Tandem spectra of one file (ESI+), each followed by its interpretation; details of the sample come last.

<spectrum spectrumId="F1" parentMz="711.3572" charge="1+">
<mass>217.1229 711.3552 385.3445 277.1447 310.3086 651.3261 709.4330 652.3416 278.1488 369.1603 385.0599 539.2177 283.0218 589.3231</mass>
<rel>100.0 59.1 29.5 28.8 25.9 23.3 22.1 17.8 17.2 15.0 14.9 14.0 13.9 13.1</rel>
<label>"" "precursor" "" "" "" "C38H41F2N6O2+ (CH4N2O lost)" "" "C37H43FN7O3+ (C2H2FN lost)" "C14H20N3O3+" "" "" "" "" ""</label>
</spectrum>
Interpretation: Formula only (level 4): C39H44F2N8O3, [M+H]+. RT = 7.3 min

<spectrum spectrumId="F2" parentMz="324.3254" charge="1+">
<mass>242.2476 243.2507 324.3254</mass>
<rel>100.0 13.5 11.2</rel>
<label>"C15H32NO+ (C6H10 lost)" "" "precursor"</label>
</spectrum>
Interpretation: Likely formula C21H41NO ([M+H]+, ion C21H42NO+). (p = 0.96). RT = 8.7 min.
Structure candidates for C21H41NO [M+H]+, most likely first: 0.10 CCCCCCCCCCCCCCC(=O)NC1CCCCC1 (in silico) | 0.90 other

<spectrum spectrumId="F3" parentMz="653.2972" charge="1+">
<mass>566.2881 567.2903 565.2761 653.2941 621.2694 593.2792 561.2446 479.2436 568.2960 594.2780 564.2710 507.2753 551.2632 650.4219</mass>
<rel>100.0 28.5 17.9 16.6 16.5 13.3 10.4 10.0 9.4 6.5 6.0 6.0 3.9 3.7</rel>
<label>"" "" "" "precursor" "C36H37N4O6+ (CH4O lost)" "" "C31H35N3O7+•" "" "" "" "C31H38N3O7+ (C6H3N lost)" "" "" ""</label>
</spectrum>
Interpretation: Likely formula C37H40N4O7 ([M+H]+, ion C37H41N4O7+). Likely class: Tetrapyrroles and derivatives. (p = 0.95). RT = 9.0 min.
Structure candidates for C37H40N4O7 [M+H]+, most likely first: 0.15 C=Cc1c(C)c2cc3nc(c4c5nc(cc6[nH]c(cc1[nH]2)c(C)c6CC)C(C)=C5C(=O)OC4(OC)C(=O)OC)C(CCC(=O)OC)C3C | 0.05 C=Cc1c(C)c2cc3nc(c(C(=O)C(=O)OC)c4nc(cc5[nH]c(cc1[nH]2)c(C)c5CC)C(C)=C4C(=O)OC)C(CCC(=O)OC)C3C (in silico) | 0.80 other

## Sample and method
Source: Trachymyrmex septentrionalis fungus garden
Mass spectrometer: maXis
Study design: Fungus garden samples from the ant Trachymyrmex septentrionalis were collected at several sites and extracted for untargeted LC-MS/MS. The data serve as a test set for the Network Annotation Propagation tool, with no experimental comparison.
Extract: dichloromethane/methanol
Method: C18 reversed phase, ESI, maXis Q-TOF
Material: fungus garden
Project: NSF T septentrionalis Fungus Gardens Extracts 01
